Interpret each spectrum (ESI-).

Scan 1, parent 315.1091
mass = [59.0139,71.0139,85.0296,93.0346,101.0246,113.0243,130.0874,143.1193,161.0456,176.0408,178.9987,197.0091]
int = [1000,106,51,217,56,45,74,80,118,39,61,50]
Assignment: Putatively phenylglucoside (C12H16O6, [M+CH3COO]-): c1(OC2OC(CO)C(O)C(O)C2O)ccccc1 Regioisomers cannot be ruled out by MS2. Compound class: Organic oxygen compounds > Organooxygen compounds. Collision energy 27.5.

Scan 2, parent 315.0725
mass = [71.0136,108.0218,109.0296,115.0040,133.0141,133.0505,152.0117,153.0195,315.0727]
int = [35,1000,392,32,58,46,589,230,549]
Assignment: Likely formula C13H16O9 ([M-H]-, ion C13H15O9-). Likely class: Organooxygen compounds. Collision energy 27.5.
Possible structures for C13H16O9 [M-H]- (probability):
- gentisic acid 5-O-beta-glucoside, O=C(O)c1cc(OC2OC(CO)C(O)C(O)C2O)ccc1O, p=15%
- Protocatechuic acid 4-O-beta-glucoside, O=C(O)c1ccc(OC2OC(CO)C(O)C(O)C2O)c(O)c1, p=4%
- 2,3-dihydroxybenzoic acid 3-O-glucoside, O=C(O)c1cccc(OC2OC(CO)C(O)C(O)C2O)c1O, p=3%
- 2,5-dihydroxybenzoic acid 2-O-glucoside, O=C(O)c1cc(O)ccc1OC1OC(CO)C(O)C(O)C1O, p=3%
- something else, p=75%

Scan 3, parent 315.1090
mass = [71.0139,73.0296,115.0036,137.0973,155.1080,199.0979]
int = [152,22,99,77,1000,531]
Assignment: Likely formula C14H20O8 ([M-H]-, ion C14H19O8-). Collision energy 27.5.

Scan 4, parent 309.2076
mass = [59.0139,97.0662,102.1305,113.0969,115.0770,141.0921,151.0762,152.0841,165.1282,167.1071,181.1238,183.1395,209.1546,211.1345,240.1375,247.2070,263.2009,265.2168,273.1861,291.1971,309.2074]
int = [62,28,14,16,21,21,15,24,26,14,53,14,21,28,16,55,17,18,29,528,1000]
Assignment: Composition C18H29O4-; not identified further. Likely class: Fatty Acyls. Collision energy 27.5.

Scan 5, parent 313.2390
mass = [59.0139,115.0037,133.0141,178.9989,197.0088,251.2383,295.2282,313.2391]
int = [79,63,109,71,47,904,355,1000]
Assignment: Composition C18H33O4-; not identified further. Collision energy 27.5.

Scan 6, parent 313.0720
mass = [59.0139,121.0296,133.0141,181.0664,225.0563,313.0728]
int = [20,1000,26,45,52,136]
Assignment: Likely formula C17H14O6 ([M-H]-, ion C17H13O6-). Collision energy 27.5.

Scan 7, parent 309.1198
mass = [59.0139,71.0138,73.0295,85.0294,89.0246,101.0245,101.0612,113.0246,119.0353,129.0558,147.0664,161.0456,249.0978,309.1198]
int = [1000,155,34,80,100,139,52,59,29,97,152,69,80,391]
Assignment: Likely formula C12H22O9 ([M-H]-, ion C12H21O9-). Collision energy 27.5.

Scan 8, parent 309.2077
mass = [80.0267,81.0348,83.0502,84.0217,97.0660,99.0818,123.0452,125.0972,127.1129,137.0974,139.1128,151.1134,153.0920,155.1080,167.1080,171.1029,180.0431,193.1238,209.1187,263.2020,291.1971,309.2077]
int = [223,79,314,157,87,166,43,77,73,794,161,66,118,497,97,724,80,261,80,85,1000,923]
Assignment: Composition C18H29O4-; not identified further. Collision energy 27.5.

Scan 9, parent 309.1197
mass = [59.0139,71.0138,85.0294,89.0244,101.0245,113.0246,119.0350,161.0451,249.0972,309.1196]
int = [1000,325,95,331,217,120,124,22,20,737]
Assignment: Likely formula C12H22O9 ([M-H]-, ion C12H21O9-). Collision energy 27.5.

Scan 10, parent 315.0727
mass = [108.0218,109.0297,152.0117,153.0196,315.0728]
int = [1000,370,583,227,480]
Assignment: Likely formula C13H16O9 ([M-H]-, ion C13H15O9-). Collision energy 27.5.
Possible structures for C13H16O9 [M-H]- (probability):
- gentisic acid 5-O-beta-glucoside, O=C(O)c1cc(OC2OC(CO)C(O)C(O)C2O)ccc1O, p=15%
- Protocatechuic acid 4-O-beta-glucoside, O=C(O)c1ccc(OC2OC(CO)C(O)C(O)C2O)c(O)c1, p=4%
- 2,3-dihydroxybenzoic acid 3-O-glucoside, O=C(O)c1cccc(OC2OC(CO)C(O)C(O)C2O)c1O, p=3%
- 2,5-dihydroxybenzoic acid 2-O-glucoside, O=C(O)c1cc(O)ccc1OC1OC(CO)C(O)C(O)C1O, p=3%
- something else, p=75%

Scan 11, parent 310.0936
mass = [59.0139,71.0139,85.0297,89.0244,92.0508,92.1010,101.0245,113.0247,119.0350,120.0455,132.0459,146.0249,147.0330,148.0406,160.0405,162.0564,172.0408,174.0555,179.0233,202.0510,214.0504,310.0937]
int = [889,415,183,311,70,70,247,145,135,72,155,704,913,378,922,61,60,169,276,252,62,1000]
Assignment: Likely formula C14H17NO7 ([M-H]-, ion C14H16NO7-). Collision energy 27.5.

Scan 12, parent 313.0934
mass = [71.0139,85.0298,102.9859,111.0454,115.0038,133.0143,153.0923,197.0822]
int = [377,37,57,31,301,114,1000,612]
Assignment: Composition C14H17O8-; not identified further. Collision energy 27.5.

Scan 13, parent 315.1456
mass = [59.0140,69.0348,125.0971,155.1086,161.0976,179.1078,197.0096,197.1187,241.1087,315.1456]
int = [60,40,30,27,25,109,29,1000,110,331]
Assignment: Composition C15H23O7-; not identified further. Collision energy 27.5.

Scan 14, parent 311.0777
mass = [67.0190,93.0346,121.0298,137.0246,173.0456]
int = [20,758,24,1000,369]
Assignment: Composition C14H15O8-; not identified further. Collision energy 27.5.

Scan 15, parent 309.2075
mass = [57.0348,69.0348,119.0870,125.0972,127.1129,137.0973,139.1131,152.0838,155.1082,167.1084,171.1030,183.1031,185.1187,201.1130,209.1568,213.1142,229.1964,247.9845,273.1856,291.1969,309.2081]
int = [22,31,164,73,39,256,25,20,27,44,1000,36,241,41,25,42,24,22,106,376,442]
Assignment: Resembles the [M-H]- spectrum of FA 18:2;O3 (m/z 327.2177); the precursor differs by -H2O. That gives C18H29O4-. Treat the relationship as a lead only. Collision energy 27.5.

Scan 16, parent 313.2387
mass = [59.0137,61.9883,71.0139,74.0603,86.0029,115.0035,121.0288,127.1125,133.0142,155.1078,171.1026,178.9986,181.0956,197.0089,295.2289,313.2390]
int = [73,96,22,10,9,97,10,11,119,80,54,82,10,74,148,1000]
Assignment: Composition C18H33O4-; not identified further. Collision energy 27.5.

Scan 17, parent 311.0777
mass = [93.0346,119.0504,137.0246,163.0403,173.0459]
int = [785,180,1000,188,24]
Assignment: Likely formula C14H16O8 ([M-H]-, ion C14H15O8-). Collision energy 27.5.
Possible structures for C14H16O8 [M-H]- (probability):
- O=C(OC1CC(O)(C(=O)O)CC(O)C1O)c1ccc(O)cc1, p=28%
- O=C(C=Cc1ccco1)OC1(C(=O)O)CC(O)C(O)C(O)C1, p=5%
- something else, p=67%

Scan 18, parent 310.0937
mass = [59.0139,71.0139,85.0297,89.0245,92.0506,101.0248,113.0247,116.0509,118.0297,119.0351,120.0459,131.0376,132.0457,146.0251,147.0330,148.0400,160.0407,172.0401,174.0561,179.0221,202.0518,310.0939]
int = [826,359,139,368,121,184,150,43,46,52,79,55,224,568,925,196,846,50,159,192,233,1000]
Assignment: Likely formula C14H17NO7 ([M-H]-, ion C14H16NO7-). Collision energy 27.5.

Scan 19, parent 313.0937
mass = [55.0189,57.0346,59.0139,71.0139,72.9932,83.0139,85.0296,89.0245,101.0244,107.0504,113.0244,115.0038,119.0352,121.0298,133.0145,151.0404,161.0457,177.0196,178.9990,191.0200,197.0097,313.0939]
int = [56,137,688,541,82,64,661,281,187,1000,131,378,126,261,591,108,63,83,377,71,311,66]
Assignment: Likely formula C14H18O8 ([M-H]-, ion C14H17O8-). Collision energy 27.5.
Possible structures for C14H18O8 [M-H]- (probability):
- Mandelic acid O-Glucopyranoside, O=C(O)C(OC1OC(CO)C(O)C(O)C1O)c1ccccc1, p=14%
- O=C(O)Cc1ccc(OC2OC(CO)C(O)C(O)C2O)cc1, p=8%
- 2-Hydroxyphenylacetic acid O-b-glucoside, O=C(O)Cc1ccccc1OC1OC(CO)C(O)C(O)C1O, p=5%
- something else, p=73%

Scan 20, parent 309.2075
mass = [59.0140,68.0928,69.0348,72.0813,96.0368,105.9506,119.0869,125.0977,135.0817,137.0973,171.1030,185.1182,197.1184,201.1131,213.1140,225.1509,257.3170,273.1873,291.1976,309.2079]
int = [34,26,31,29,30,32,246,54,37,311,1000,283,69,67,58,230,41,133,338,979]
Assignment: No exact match. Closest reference: FA 18:2;O3 ([M-H]- 327.2177), shifted by -18.0106 (-H2O). That gives C18H29O4-. The scaffold is a hypothesis. Collision energy 27.5.

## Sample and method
Source given for the study: Prunus persica
Acquired on: Q Exactive
Title: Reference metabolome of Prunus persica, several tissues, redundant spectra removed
